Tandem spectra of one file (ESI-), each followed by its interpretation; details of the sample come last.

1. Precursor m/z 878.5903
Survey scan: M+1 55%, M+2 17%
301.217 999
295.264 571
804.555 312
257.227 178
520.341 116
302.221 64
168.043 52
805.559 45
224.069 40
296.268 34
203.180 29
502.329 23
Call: Lipid: PC 19:1_20:5 (C47H82NO8P, [M+CH3COO]-). RT 11.1 min. Energy setting: 30.
Peak formulas, by exact mass: 168.043 C4H11NO4P-; 224.069 C7H15NO5P-; 257.227 C19H29-; 295.264 C19H35O2-; 301.217 C20H29O2-; 520.341 C26H51NO7P-; 804.555 C46H79NO8P- loss of C3H6O2

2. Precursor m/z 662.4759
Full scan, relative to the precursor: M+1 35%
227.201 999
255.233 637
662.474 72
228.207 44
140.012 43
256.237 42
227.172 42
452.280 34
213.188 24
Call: Fragments are those of a phosphatidylethanolamine. Mass fits PE 14:0_16:0, C35H70NO8P, as [M-H]-. RT 11.2 min. Energy setting: 30.
Peak formulas, by exact mass: 140.012 C2H7NO4P-; 227.201 C14H27O2-; 255.233 C16H31O2-; 662.474 C35H69NO8P- (precursor)

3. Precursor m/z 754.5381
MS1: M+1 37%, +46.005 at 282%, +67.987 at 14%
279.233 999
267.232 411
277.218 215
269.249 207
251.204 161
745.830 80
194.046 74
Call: Ion C42H77NO8P-, likely [M-H]- of C42H78NO8P; structure open. Estimated probability 0.96. RT 11.2 min. Energy setting: 30.
Peak formulas, by exact mass: 194.046 C9H8NO4-; 267.232 C17H31O2-; 269.249 C17H33O2-; 279.233 C18H31O2-

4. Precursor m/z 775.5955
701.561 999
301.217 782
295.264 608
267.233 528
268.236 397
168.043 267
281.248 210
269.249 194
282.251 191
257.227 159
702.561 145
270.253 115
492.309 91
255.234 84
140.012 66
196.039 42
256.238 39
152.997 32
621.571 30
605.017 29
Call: [M+CH3COO]- of SM 35:1;O2, C40H81N2O6P. Estimated probability 0.95. RT 11.3 min. Energy setting: 30.
Peak formulas, by exact mass: 140.012 C2H7NO4P-; 168.043 C4H11NO4P-; 196.039 C5H11NO5P-; 255.234 C16H31O2-; 257.227 C19H29-; 267.233 C17H31O2-; 269.249 C17H33O2-; 281.248 C18H33O2-; 295.264 C19H35O2-; 301.217 C20H29O2-; 492.309 C24H47NO7P-; 701.561 C39H78N2O6P- loss of C3H6O2

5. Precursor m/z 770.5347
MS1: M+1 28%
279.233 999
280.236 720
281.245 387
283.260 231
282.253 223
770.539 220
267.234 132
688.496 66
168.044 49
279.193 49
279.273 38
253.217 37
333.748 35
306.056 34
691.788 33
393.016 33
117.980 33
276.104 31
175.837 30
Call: No confident match or formula. RT 11.4 min. Energy setting: 30.

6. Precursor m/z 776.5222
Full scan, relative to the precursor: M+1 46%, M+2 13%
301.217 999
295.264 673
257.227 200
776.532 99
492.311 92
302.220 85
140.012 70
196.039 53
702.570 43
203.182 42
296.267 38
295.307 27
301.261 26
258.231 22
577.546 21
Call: PE 19:1_20:5, C44H76NO8P, [M-H]-; phosphatidylethanolamine by its class-specific fragments. RT 11.4 min. Energy setting: 30.
Peak formulas, by exact mass: 140.012 C2H7NO4P-; 196.039 C5H11NO5P-; 257.227 C19H29-; 295.264 C19H35O2-; 301.217 C20H29O2-; 492.311 C24H47NO7P-; 776.532 C44H75NO8P- (precursor)

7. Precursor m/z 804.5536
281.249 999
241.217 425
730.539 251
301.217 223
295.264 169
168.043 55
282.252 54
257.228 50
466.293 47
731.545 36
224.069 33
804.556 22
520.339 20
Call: Ion C46H79NO8P-, likely [M-H]- of C46H80NO8P; structure open. Estimated probability 0.96. RT 11.5 min. Energy setting: 30.
Peak formulas, by exact mass: 168.043 C4H11NO4P-; 241.217 C15H29O2-; 257.228 C19H29-; 281.249 C18H33O2-; 295.264 C19H35O2-; 301.217 C20H29O2-; 466.293 C22H45NO7P-; 804.556 C46H79NO8P- (precursor)

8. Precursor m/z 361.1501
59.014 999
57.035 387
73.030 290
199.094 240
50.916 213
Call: Composition C16H25O9-; not identified further. Estimated probability 0.92. RT 11.5 min. Energy setting: 30.
Peak formulas, by exact mass: 57.035 C3H5O-; 59.014 C2H3O2-; 73.030 C3H5O2-

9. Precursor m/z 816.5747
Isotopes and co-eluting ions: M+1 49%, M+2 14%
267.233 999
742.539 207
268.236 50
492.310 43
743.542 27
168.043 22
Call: Fragments are those of a phosphatidylcholine. Mass fits PC 17:1_17:1, C42H80NO8P, as [M+CH3COO]-. RT 11.5 min. Energy setting: 30.
Peak formulas, by exact mass: 267.233 C17H31O2-; 492.310 C24H47NO7P-; 742.539 C41H77NO8P- loss of C3H6O2

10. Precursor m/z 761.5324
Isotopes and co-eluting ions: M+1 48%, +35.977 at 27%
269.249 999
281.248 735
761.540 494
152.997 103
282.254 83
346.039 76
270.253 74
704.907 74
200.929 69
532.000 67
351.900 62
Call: Fragments are those of a phosphatidylglycerol (or its isomer BMP). Mass fits PG 17:0_18:1, C41H79O10P, as [M-H]-. Double-bond positions are not determined. RT 11.6 min. Energy setting: 30.
Peak formulas, by exact mass: 269.249 C17H33O2-; 281.248 C18H33O2-; 761.540 C41H78O10P- (precursor)

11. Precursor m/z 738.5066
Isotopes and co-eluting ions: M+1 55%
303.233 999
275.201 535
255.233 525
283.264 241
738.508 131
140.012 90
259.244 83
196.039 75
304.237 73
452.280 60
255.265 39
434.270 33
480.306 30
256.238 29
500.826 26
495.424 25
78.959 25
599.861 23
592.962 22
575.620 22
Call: Level 3: PE 36:4 | C41H74NO8P | [M-H]-. RT 11.6 min. Energy setting: 30.
Peak formulas, by exact mass: 140.012 C2H7NO4P-; 196.039 C5H11NO5P-; 255.233 C16H31O2-; 259.244 C19H31-; 275.201 C18H27O2-; 283.264 C18H35O2-; 303.233 C20H31O2-; 738.508 C41H73NO8P- (precursor)

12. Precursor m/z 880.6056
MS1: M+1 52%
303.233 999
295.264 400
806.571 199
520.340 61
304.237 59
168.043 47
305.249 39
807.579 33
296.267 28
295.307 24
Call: [M+CH3COO]- of PC 19:1_20:4, C47H84NO8P (rule-based lipid annotation). Double-bond positions are not determined. RT 11.6 min. Energy setting: 30.
Peak formulas, by exact mass: 168.043 C4H11NO4P-; 295.264 C19H35O2-; 303.233 C20H31O2-; 520.340 C26H51NO7P-; 806.571 C46H81NO8P- loss of C3H6O2

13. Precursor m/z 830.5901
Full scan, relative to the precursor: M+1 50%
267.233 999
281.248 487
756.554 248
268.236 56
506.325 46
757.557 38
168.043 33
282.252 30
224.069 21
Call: PC 17:1_18:1, C43H82NO8P, [M+CH3COO]-; phosphatidylcholine by its class-specific fragments. Chain lengths come from the fragments; sn-positions and double-bond positions are open. RT 11.7 min. Energy setting: 30.
Peak formulas, by exact mass: 267.233 C17H31O2-; 281.248 C18H33O2-; 506.325 C25H49NO7P-; 756.554 C42H79NO8P- loss of C3H6O2

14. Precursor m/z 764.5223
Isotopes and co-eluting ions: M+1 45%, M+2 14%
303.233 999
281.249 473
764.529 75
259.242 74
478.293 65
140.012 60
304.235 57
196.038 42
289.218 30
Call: [M-H]- of PE 18:1_20:4, C43H76NO8P (rule-based lipid annotation). Double-bond positions are not determined. RT 11.7 min. Energy setting: 30.
Peak formulas, by exact mass: 140.012 C2H7NO4P-; 196.038 C5H11NO5P-; 259.242 C19H31-; 281.249 C18H33O2-; 303.233 C20H31O2-; 478.293 C23H45NO7P-; 764.529 C43H75NO8P- (precursor)

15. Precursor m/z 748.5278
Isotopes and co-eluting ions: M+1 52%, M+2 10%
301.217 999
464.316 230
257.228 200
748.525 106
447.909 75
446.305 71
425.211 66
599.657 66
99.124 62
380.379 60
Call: Ion C43H75NO7P-, likely [M-H]- of C43H76NO7P; structure open. Estimated probability 0.97. RT 11.7 min. Energy setting: 30.
Peak formulas, by exact mass: 257.228 C19H29-; 301.217 C20H29O2-; 748.525 C43H75NO7P- (precursor)

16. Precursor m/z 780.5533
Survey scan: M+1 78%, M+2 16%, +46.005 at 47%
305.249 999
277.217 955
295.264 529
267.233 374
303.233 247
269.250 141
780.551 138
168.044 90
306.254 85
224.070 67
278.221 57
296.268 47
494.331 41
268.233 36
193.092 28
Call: Ion C44H79NO8P-, likely [M-H]- of C44H80NO8P; structure open. Class: Glycerophospholipids. Estimated probability 0.98. RT 11.7 min. Energy setting: 30.
Peak formulas, by exact mass: 168.044 C4H11NO4P-; 224.070 C7H15NO5P-; 267.233 C17H31O2-; 277.217 C18H29O2-; 295.264 C19H35O2-; 303.233 C20H31O2-; 305.249 C20H33O2-; 780.551 C44H79NO8P- (precursor)

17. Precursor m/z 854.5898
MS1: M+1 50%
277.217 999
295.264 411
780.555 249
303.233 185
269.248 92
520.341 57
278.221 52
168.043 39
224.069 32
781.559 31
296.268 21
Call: Head-group and chain ions give phosphatidylcholine: PC 18:3_19:1, C45H82NO8P, [M+CH3COO]-. Chain lengths come from the fragments; sn-positions and double-bond positions are open. RT 11.7 min. Energy setting: 30.
Peak formulas, by exact mass: 269.248 C17H33O2-; 277.217 C18H29O2-; 295.264 C19H35O2-; 303.233 C20H31O2-; 520.341 C26H51NO7P-; 780.555 C44H79NO8P- loss of C3H6O2

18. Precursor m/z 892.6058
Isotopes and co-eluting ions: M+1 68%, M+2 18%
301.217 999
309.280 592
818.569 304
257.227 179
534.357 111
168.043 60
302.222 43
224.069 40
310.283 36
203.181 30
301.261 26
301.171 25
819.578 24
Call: [M+CH3COO]- of PC 20:1_20:5, C48H84NO8P (rule-based lipid annotation). RT 11.8 min. Energy setting: 30.
Peak formulas, by exact mass: 168.043 C4H11NO4P-; 224.069 C7H15NO5P-; 257.227 C19H29-; 301.217 C20H29O2-; 309.280 C20H37O2-; 534.357 C27H53NO7P-; 818.569 C47H81NO8P- loss of C3H6O2

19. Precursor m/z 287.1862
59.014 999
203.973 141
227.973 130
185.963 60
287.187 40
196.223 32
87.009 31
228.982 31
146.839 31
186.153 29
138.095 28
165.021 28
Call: Composition C15H27O5-; not identified further. This ion alone may not settle the call. Estimated probability 0.90. RT 11.8 min. Energy setting: 30.
Peak formulas, by exact mass: 59.014 C2H3O2-; 287.187 C15H27O5- (precursor)

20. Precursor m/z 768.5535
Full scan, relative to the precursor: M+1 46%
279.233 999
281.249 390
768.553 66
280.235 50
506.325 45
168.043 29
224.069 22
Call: Ion C43H79NO8P-, likely [M-H]- of C43H80NO8P; structure open. Estimated probability 0.99. RT 11.8 min. Energy setting: 30.
Chance of each structure for C43H80NO8P [M-H]-: 14% PE-NMe2(18:2(9Z,12Z)/18:1(9Z)), CCCCCC=CCC=CCCCCCCCC(=O)OCC(COP(=O)(O)OCCN(C)C)OC(=O)CCCCCCCC=CCCCCCCCC; 3% PE-NMe2(18:1(9Z)/18:2(9Z,12Z)), CCCCCC=CCC=CCCCCCCCC(=O)OC(COC(=O)CCCCCCCC=CCCCCCCCC)COP(=O)(O)OCCN(C)C; 83% other
Peak formulas, by exact mass: 279.233 C18H31O2-; 281.249 C18H33O2-; 506.325 C25H49NO7P-; 768.553 C43H79NO8P- (precursor)

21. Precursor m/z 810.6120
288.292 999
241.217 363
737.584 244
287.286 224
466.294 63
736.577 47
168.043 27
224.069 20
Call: Unknown. RT 11.8 min. Energy setting: 30.

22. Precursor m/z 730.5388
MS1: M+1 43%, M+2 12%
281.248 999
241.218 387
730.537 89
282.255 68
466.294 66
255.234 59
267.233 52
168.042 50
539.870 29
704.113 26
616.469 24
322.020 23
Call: Ion C40H77NO8P-, likely [M-H]- of C40H78NO8P; structure open. Estimated probability 1.00. RT 11.8 min. Energy setting: 30.
Chance of each structure for C40H78NO8P [M-H]-: 23% PE-NMe2(18:1(11Z)/15:0), CCCCCCC=CCCCCCCCCCC(=O)OCC(COP(=O)(O)OCCN(C)C)OC(=O)CCCCCCCCCCCCCC; 19% PE-NMe2(15:0/18:1(11Z)), CCCCCCC=CCCCCCCCCCC(=O)OC(COC(=O)CCCCCCCCCCCCCC)COP(=O)(O)OCCN(C)C; 58% other
Peak formulas, by exact mass: 168.042 C4H11NO4P-; 241.218 C15H29O2-; 267.233 C17H31O2-; 281.248 C18H33O2-; 466.294 C22H45NO7P-; 730.537 C40H77NO8P- (precursor)

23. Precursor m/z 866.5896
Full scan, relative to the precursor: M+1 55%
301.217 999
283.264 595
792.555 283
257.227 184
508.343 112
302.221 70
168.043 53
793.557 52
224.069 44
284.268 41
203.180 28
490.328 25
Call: [M+CH3COO]- of PC 18:0_20:5, C46H82NO8P (rule-based lipid annotation). RT 11.9 min. Energy setting: 30.
Peak formulas, by exact mass: 168.043 C4H11NO4P-; 224.069 C7H15NO5P-; 257.227 C19H29-; 283.264 C18H35O2-; 301.217 C20H29O2-; 792.555 C45H79NO8P- loss of C3H6O2

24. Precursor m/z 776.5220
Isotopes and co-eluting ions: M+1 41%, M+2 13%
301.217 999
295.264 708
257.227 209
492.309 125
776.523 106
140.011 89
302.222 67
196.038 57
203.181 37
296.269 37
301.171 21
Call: PE 19:1_20:5, C44H76NO8P, [M-H]-; phosphatidylethanolamine by its class-specific fragments. RT 11.9 min. Energy setting: 30.
Peak formulas, by exact mass: 140.011 C2H7NO4P-; 196.038 C5H11NO5P-; 257.227 C19H29-; 295.264 C19H35O2-; 301.217 C20H29O2-; 492.309 C24H47NO7P-; 776.523 C44H75NO8P- (precursor)

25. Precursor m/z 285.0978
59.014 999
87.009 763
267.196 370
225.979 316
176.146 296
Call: Composition C13H17O7-; not identified further. Estimated probability 0.93. RT 11.9 min. Energy setting: 30.
Peak formulas, by exact mass: 59.014 C2H3O2-; 87.009 C3H3O3-

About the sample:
Source: Caenorhabditis elegans
Acquired on: Thermo Orbitrap ID-X Tribrid
Run details: genotype: wild type; material: whole worms (day 1 adults); method: negative mode lipidomics, C18; medium: NGM plates with OP50, 51 mM NaCl; time: day 1 adult; chromatography: Reversed phase; Thermo Accucore Vanquish C18+ UHPLC (100 x 2.1mm, 1.5um)
Study: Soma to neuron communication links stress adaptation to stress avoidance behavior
